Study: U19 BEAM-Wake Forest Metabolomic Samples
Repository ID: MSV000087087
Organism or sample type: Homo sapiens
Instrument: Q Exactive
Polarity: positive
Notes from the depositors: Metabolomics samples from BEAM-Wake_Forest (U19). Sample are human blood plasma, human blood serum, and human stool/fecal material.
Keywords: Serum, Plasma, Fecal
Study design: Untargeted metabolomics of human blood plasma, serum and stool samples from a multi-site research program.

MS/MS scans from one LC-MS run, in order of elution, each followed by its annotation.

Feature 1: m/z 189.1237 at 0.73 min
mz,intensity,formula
72.0811,63,C4H10N+
86.0965,999,C5H12N+
87.0999,59,
129.1024,51,C6H13N2O+
130.0503,118,C5H8NO3+
130.1230,51,C7H16NO+
132.1022,670,C6H14NO2+
133.1056,53,
137.0601,77,
143.1182,471,C7H15N2O+
Result: Ion C8H17N2O3+, likely [M+H]+ of C8H16N2O3; structure open. Likely class: Carboxylic acids and derivatives.
Structure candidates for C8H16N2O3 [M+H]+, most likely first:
- Gly-Leu, CC(C)CC(NC(=O)CN)C(=O)O 30%
- Gly-Ile, CCC(C)C(NC(=O)CN)C(=O)O 7%
- none of these 63%

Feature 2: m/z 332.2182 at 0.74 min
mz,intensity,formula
72.0810,309,C4H10N+
84.0809,138,C5H10N+
86.0965,999,C5H12N+
125.0236,68,C6H5O3+
129.1026,63,C6H13N2O+
149.0599,148,C9H9O2+
157.0607,62,C6H9N2O3+
185.1652,475,C10H21N2O+
186.1686,68,
213.1600,166,C11H21N2O2+
Result: Ion C15H30N3O5+, likely [M+H]+ of C15H29N3O5; structure open.
Structure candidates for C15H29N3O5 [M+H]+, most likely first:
- Leu-Val-Thr, CC(C)CC(N)C(=O)NC(C(=O)NC(C(=O)O)C(C)O)C(C)C 9%
- Ile-Val-Thr, CCC(C)C(N)C(=O)NC(C(=O)NC(C(=O)O)C(C)O)C(C)C 3%
- none of these 88%

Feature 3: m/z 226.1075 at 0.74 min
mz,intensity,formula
55.0547,147,C4H7+
59.0496,24,C3H7O+
83.0493,45,C5H7O+
84.0445,24,C4H6NO+
101.0598,249,C5H9O2+
116.0708,42,C5H10NO2+
126.0552,525,C6H8NO2+
127.0585,36,
208.0972,30,C11H14NO3+
226.1074,999,C11H16NO4+ (precursor)
Result: The ion is C11H16NO4+.

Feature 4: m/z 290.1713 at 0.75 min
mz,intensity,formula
70.0654,293,C4H8N+
74.0603,384,C3H8NO+
81.0337,331,C5H5O+
86.0602,500,C4H8NO+
86.0965,797,C5H12N+
113.0711,457,C5H9N2O+
131.0818,999,C5H11N2O2+
132.1022,535,C6H14NO2+
159.0765,656,C6H11N2O3+
268.8914,435,
Result: Ion C12H24N3O5+, likely [M+H]+ of C12H23N3O5; structure open.

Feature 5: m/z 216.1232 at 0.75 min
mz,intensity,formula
84.0445,139,C4H6NO+
96.0444,201,C5H6NO+
121.0650,719,C8H9O+
130.0502,421,C5H8NO3+
138.0918,451,C8H12NO+
148.0607,266,C5H10NO4+
152.1072,216,C9H14NO+
198.1130,999,C10H16NO3+
199.1165,143,
216.1229,117,C10H18NO4+ (precursor)
Result: The ion is C10H18NO4+.

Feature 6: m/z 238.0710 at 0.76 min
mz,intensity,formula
89.0598,157,
101.0598,161,C5H9O2+
137.1077,198,
138.0553,194,C7H8NO2+
164.0706,117,C9H10NO2+
192.0659,999,C10H10NO3+
192.1022,449,
193.9305,113,
220.0969,164,
238.0711,394,C11H12NO5+ (precursor)
Result: Ion C11H12NO5+, likely [M+H]+ of C11H11NO5; structure open.

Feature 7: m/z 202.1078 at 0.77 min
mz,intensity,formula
86.0601,272,C4H8NO+
99.0441,264,C5H7O2+
109.0650,362,C7H9O+
112.0759,524,C6H10NO+
132.1023,298,C6H14NO2+
139.0869,178,
144.1022,173,C7H14NO2+
155.0817,655,
156.1020,999,C8H14NO2+
183.0769,334,
Result: The ion is C9H16NO4+. Likely class: Carboxylic acids and derivatives.

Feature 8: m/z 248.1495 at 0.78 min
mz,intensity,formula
85.0649,434,C5H9O+
109.0650,527,C7H9O+
112.0758,571,C6H10NO+
116.0708,407,C5H10NO2+
155.1069,514,C9H15O2+
156.1020,999,C8H14NO2+
167.1068,763,C10H15O2+
184.0972,328,C9H14NO3+
185.1176,409,C10H17O3+
202.1078,439,C9H16NO4+
Result: Ion formula probably C11H22NO5+.

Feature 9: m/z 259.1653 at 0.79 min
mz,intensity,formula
84.0445,95,C4H6NO+
86.0965,522,C5H12N+
101.0598,304,C5H9O2+
101.0711,479,C4H9N2O+
129.0661,186,C5H9N2O2+
132.1023,465,C6H14NO2+
197.1290,91,C10H17N2O2+
198.1131,74,C10H16NO3+
243.1340,87,C11H19N2O4+
259.1653,999,C12H23N2O4+ (precursor)
Result: The ion is C12H23N2O4+. Likely class: Carboxylic acids and derivatives.

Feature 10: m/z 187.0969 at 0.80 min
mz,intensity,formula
81.0700,594,C6H9+
95.0856,247,C7H11+
99.0805,442,C6H11O+
109.0650,405,C7H9O+
123.0807,344,C8H11O+
127.0757,326,C7H11O2+
140.1438,181,
141.0914,999,C8H13O2+
151.0756,180,C9H11O2+
169.0861,277,C9H13O3+
Result: Formula C9H14O4 ([M+H]+), rings plus double bonds: 3. No structure assigned.

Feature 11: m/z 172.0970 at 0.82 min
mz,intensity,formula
97.0649,360,C6H9O+
98.0965,825,C6H12N+
100.1121,456,C6H14N+
126.0916,999,C7H12NO+
130.9668,471,
137.0600,417,C8H9O2+
148.9772,433,
154.0865,523,C8H12NO2+
155.1067,314,
172.0970,823,C8H14NO3+ (precursor)
Result: The ion is C8H14NO3+.

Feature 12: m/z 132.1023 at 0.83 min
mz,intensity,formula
69.0702,97,C5H9+
72.9374,124,
74.0239,57,C2H4NO2+
86.0965,999,C5H12N+
87.0998,58,
90.9477,49,
113.9639,111,
132.1022,40,C6H14NO2+ (precursor)
Result: Ion C6H14NO2+, likely [M+H]+ of C6H13NO2; structure open. Likely class: Carboxylic acids and derivatives.
Structure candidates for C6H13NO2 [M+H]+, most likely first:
- Leucine, CC(C)CC(N)C(=O)O 22%
- Isoleucine, CCC(C)C(N)C(=O)O 12%
- Norleucine, CCCCC(N)C(=O)O 5%
- none of these 61%

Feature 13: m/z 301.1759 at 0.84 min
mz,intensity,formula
70.0654,129,C4H8N+
72.0811,615,C4H10N+
86.0965,999,C5H12N+
116.0708,181,C5H10NO2+
144.1022,873,C7H14NO2+
158.1176,197,C8H16NO2+
184.0971,129,C9H14NO3+
185.1652,695,C10H21N2O+
213.1600,313,C11H21N2O2+
301.1754,702,C14H25N2O5+ (precursor)
Result: Ion C14H25N2O5+, likely [M+H]+ of C14H24N2O5; structure open. Likely class: Carboxylic acids and derivatives.

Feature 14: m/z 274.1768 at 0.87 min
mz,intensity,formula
72.0811,406,C4H10N+
83.0492,75,C5H7O+
86.0965,68,C5H12N+
118.0864,134,C5H12NO2+
129.1025,999,C6H13N2O+
130.1059,64,
157.0972,247,C7H13N2O2+
184.0974,98,C9H14NO3+
212.0922,131,
258.0763,83,
Result: Ion C12H24N3O4+, likely [M+H]+ of C12H23N3O4; structure open.
Structure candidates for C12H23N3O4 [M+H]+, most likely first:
- Gly-Val-Val, CC(C)C(NC(=O)C(NC(=O)CN)C(C)C)C(=O)O 45%
- Val-Gly-Val, CC(C)C(N)C(=O)NCC(=O)NC(C(=O)O)C(C)C 5%
- none of these 50%

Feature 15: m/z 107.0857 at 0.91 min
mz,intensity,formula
65.0390,82,C5H5+
67.0546,65,C5H7+
79.0545,808,C6H7+
80.0578,52,
86.0065,42,
91.0543,999,C7H7+
92.0576,76,
95.0492,47,
105.0701,418,
107.0857,836,C8H11+ (precursor)
Result: The ion is C8H11+.

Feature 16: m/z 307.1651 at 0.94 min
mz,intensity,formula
55.0548,102,C4H7+
70.0655,178,C4H8N+
72.0811,267,C4H10N+
86.0966,113,C5H12N+
100.0758,691,C5H10NO+
101.0598,121,C5H9O2+
129.1025,230,C6H13N2O+
138.0663,99,
207.1131,689,C11H15N2O2+
307.1646,999,C16H23N2O4+ (precursor)
Result: Ion formula probably C16H23N2O4+. This ion alone may not settle the call.

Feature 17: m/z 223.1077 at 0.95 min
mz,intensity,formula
101.0598,40,
120.0810,999,C8H10N+ phenylalanine immonium
121.0843,83,
166.0864,582,C9H12NO2+ (piece *NC(Cc1ccccc1)C(=O)O)
167.0897,55,
177.1026,199,C10H13N2O+
Result: [M+H]+ of Glycyl-L-phenylalanine (C11H14N2O3); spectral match. O=C(O)C(Cc1ccccc1)NC(=O)CN. Class: Organic acids and derivatives > Carboxylic acids and derivatives.

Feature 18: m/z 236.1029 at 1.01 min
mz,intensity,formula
114.0551,142,C5H8NO2+
120.0810,230,C8H10N+
132.0811,122,C9H10N+
142.0502,261,C6H8NO3+
150.0665,68,C7H8N3O+
166.0864,312,C9H12NO2+
192.0659,182,C10H10NO3+
218.0925,632,C11H12N3O2+
219.0960,71,
236.1030,999,C11H14N3O3+ (precursor)
Result: Ion C11H14N3O3+, likely [M+H]+ of C11H13N3O3; structure open.
Structure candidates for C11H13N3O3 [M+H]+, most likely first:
- 4-[(2-oxo-1,3-dihydrobenzimidazol-5-yl)amino]butanoic acid, O=C(O)CCCNc1ccc2[nH]c(=O)[nH]c2c1 17%
- none of these 83%

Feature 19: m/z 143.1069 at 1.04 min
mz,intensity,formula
55.0547,155,C4H7+
57.0704,128,C4H9+
71.0494,999,C4H7O+
73.0650,148,C4H9O+
83.0856,133,C6H11+
85.0649,546,C5H9O+
97.1012,258,C7H13+
107.0856,642,C8H11+
125.0963,453,C8H13O+
143.1069,179,C8H15O2+ (precursor)
Result: Ion C8H15O2+, likely [M+H]+ of C8H14O2; structure open.

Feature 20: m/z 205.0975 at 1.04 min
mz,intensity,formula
118.0653,77,C8H8N+
132.0811,49,C9H10N+
144.0811,130,C10H10N+
146.0603,827,C9H8NO+
147.0635,87,
159.0917,84,C10H11N2+
188.0709,999,C11H10NO2+
189.0743,142,
Result: Putatively Tryptophan (C11H12N2O2, [M+H]+): NC(Cc1c[nH]c2ccccc12)C(=O)O The isomer O=C(O)CNCc1c[nH]c2ccccc12 fits about as well. Class: Organoheterocyclic compounds / Indoles and derivatives.

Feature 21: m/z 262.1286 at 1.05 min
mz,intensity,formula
84.0445,95,C4H6NO+
86.0965,999,C5H12N+
100.0758,839,C5H10NO+
109.0286,619,C6H5O2+
132.1022,153,C6H14NO2+
208.0972,796,C11H14NO3+
209.1009,103,
226.1076,203,C11H16NO4+
244.1180,191,C11H18NO5+
262.1290,154,C11H20NO6+ (precursor)
Result: Ion C11H20NO6+, likely [M+H]+ of C11H19NO6; structure open.
Structure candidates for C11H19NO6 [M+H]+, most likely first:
- CC(O)(CC(=O)O)CC(=O)NCCCCC(=O)O (in silico) 14%
- none of these 86%

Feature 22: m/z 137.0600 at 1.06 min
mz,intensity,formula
79.0544,39,C6H7+
81.0701,69,C6H9+
91.0543,86,C7H7+
93.0699,56,C7H9+
95.0492,44,C6H7O+
97.0649,34,
109.0650,62,C7H9O+
122.0365,173,C7H6O2+•
128.9510,57,
137.0601,999,C8H9O2+ (precursor)
Result: The ion is C8H9O2+.

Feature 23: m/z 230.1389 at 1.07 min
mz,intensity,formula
70.0654,136,C4H8N+
72.0810,120,C4H10N+
86.0965,798,C5H12N+
87.0998,63,
100.0758,65,C5H10NO+
116.0708,999,C5H10NO2+
117.0741,119,
133.1015,47,C10H13+
184.1336,139,C10H18NO2+
230.1388,185,C11H20NO4+ (precursor)
Result: The ion is C11H20NO4+. Likely class: Carboxylic acids and derivatives.

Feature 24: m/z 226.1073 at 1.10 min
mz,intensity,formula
55.0547,144,C4H7+
101.0598,256,C5H9O2+
109.1013,134,C8H13+
123.0807,145,C8H11O+
126.0552,519,C6H8NO2+
136.0760,135,C8H10NO+
151.1120,216,C10H15O+
209.1541,166,
210.1129,118,
226.1074,999,C11H16NO4+ (precursor)
Result: The ion is C11H16NO4+.

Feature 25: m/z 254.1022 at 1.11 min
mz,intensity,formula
55.0548,181,C4H7+
87.0442,226,C4H7O2+
89.0598,288,C4H9O2+
101.0598,298,C5H9O2+
133.0862,177,C6H13O3+
140.0346,675,C6H6NO3+
154.0500,999,C7H8NO3+
160.0758,269,C10H10NO+
227.1754,164,
254.1022,347,C12H16NO5+ (precursor)
Result: The ion is C12H16NO5+.

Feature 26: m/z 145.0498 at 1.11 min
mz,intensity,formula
71.0494,250,C4H7O+
81.0337,161,C5H5O+
85.0285,236,C4H5O2+
99.0441,999,C5H7O2+
100.1121,271,
118.0653,311,
121.9664,118,
122.0194,178,
127.0392,257,C6H7O3+
145.0498,177,C6H9O4+ (precursor)
Result: The ion is C6H9O4+.

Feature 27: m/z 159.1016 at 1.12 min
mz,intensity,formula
81.0700,107,C6H9+
95.0856,67,C7H11+
97.0648,999,C6H9O+
98.0682,71,
113.9638,208,
123.0806,65,C8H11O+
128.9510,46,
131.9745,43,
141.0913,407,C8H13O2+
Result: Ion C8H15O3+, likely [M+H]+ of C8H14O3; structure open.

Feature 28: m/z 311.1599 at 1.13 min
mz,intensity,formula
55.0548,131,C4H7+
70.0655,36,C4H8N+
83.0493,66,C5H7O+
101.0599,293,C5H9O2+
111.0555,555,C5H7N2O+
112.0587,33,
193.0978,36,C10H13N2O2+
211.1081,750,C10H15N2O3+
212.1116,77,
311.1602,999,C15H23N2O5+ (precursor)
Result: Ion formula probably C15H23N2O5+. This ion alone may not settle the call.

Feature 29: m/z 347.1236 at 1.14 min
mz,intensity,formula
101.0597,60,C5H9O2+
163.0392,58,C9H7O3+
167.0817,999,C8H11N2O2+
168.0850,78,
256.0970,116,C15H14NO3+
268.8911,58,
273.1233,428,C15H17N2O3+
274.1263,74,
301.1176,138,
347.1242,215,C17H19N2O6+ (precursor)
Result: Ion C17H19N2O6+, likely [M+H]+ of C17H18N2O6; structure open.

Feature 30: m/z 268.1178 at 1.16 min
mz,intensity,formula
74.0603,156,C3H8NO+
101.0598,181,C5H9O2+
134.0968,189,C9H12N+
162.0913,187,C10H12NO+
176.1073,995,C11H14NO+
180.1022,214,C10H14NO2+
192.1023,519,C11H14NO2+
204.1022,999,C12H14NO2+
205.1057,132,
222.1126,495,C12H16NO3+
Result: The ion is C13H18NO5+.
